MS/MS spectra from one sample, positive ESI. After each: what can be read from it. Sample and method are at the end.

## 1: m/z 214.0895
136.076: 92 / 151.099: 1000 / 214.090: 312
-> Likely formula C10H15NO2S ([M+H]+, ion C10H16NO2S+). RT = 158 s.
Ranked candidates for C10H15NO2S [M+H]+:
- 4-methoxy-3,5-dimethyl-2-(methylsulfinylmethyl)pyridine, COc1c(C)cnc(CS(C)=O)c1C 0.15
- not listed 0.85
Peak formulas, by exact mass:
- 136.076 C8H10NO+ loss of C2H6OS
- 151.099 C9H13NO+•
- 214.090 C10H16NO2S+ precursor

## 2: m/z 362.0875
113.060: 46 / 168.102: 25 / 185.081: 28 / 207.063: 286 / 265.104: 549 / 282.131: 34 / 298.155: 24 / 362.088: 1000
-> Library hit: topiramate; C12H21NO8S; [M+Na]+; CC1(C)OC2COC3(COS(N)(=O)=O)OC(C)(C)OC3C2O1. Isomers are not excluded. RT = 165 s.
Peak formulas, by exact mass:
- 113.060 C6H9O2+
- 185.081 C9H13O4+
- 207.063 C9H12NaO4+
- 265.104 C12H18NaO5+ loss of H3NO3S
- 282.131 C12H21NNaO5+ loss of SO3
- 362.088 C12H21NNaO8S+ precursor

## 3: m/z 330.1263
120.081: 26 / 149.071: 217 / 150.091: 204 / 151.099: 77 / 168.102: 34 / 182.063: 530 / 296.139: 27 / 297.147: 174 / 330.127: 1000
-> [M+H]+ of Ufiprazole (C17H19N3O2S); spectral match. c1(SCc2ncc(C)c(OC)c2C)nc2ccc(OC)cc2[nH]1. RT = 194 s.
Peak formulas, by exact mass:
- 149.071 C8H9N2O+ (piece *c1nc2ccc(OC)cc2[nH]1)
- 150.091 C9H12NO+ (piece *Cc1ncc(C)c(OC)c1C)
- 151.099 C9H13NO+•
- 168.102 C9H14NO2+
- 182.063 C9H12NOS+ (piece *SCc1ncc(C)c(OC)c1C)
- 297.147 C17H19N3O2+•
- 330.127 C17H20N3O2S+ precursor

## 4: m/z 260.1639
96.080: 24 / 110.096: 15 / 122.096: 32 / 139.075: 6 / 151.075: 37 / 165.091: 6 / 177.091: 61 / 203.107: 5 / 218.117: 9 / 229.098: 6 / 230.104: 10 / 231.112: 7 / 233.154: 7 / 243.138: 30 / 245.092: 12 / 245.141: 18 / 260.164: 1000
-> Composition C16H22NO2+; not identified further. RT = 204 s.
Peak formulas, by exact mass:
- 96.080 C6H10N+
- 110.096 C7H12N+
- 122.096 C8H12N+
- 139.075 C8H11O2+
- 151.075 C9H11O2+
- 165.091 C10H13O2+ loss of C6H9N
- 177.091 C11H13O2+ loss of C5H9N
- 203.107 C13H15O2+ loss of C3H7N
- 218.117 C13H16NO2+ loss of C3H6
- 233.154 C15H21O2+ loss of HCN
- 243.138 C16H19O2+ loss of NH3
- 245.141 C15H19NO2+•
- 260.164 C16H22NO2+ precursor

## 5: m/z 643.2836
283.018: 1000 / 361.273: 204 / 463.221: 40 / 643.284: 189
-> Lipid LPI 20:4 (C29H49O12P, [M+Na]+); chains and positions are not fixed. RT = 317 s.
Peak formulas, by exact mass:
- 283.018 C6H13NaO9P+
- 361.273 C23H37O3+
- 463.221 C23H37NaO6P+
- 643.284 C29H49NaO12P+ precursor

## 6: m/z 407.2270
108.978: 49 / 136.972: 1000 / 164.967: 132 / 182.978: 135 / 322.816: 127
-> Likely formula C20H38O4S2 ([M+H]+, ion C20H39O4S2+). RT = 682 s.
Ranked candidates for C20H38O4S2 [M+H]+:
- CCCCC(CC)COC(=O)CSSCC(=O)OCC(CC)CCCC 0.08
- CC(C)CCCCCOC(=O)CSSCC(=O)OCCCCCC(C)C 0.05
- CCCCCCCCCCCCCCCCOC(=O)CSSCC(=O)O (in silico) 0.04
- CC(C)CCC(C)COC(=O)CSSCC(=O)OCC(C)CCC(C)C 0.03
- CCCCC(CCC)OC(=O)CSSCC(=O)OC(CCC)CCCC 0.03
- not listed 0.77
Peak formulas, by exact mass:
- 108.978 C2H5OS2+
- 136.972 C3H5O2S2+
- 164.967 C4H5O3S2+
- 182.978 C4H7O4S2+

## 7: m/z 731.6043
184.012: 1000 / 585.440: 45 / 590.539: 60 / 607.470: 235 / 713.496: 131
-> Composition C41H84N2O6P+; not identified further. RT = 1204 s

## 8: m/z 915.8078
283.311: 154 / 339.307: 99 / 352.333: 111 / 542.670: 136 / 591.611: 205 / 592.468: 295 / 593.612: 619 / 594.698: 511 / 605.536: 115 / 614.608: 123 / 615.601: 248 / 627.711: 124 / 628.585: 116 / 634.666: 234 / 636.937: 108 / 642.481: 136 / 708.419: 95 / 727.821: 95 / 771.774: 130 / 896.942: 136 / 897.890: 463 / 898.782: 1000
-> Composition C57H107N2O6+; not identified further. Another ion of the same compound would help confirm this. RT = 1660 s.
Peak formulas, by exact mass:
- 283.311 C18H39N2+
- 592.468 C36H64O6+•
- 605.536 C38H71NO4+•
- 614.608 C38H80NO4+
- 615.601 C37H79N2O4+
- 628.585 C38H78NO5+
- 771.774 C56H99+
- 898.782 C57H104NO6+ loss of NH3

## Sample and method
Organism or sample type: Homo sapiens
Acquired on: LTQ Velos ETD
Method: LC-MS/MS lipidomics positive mode
Material: blood plasma
Clinical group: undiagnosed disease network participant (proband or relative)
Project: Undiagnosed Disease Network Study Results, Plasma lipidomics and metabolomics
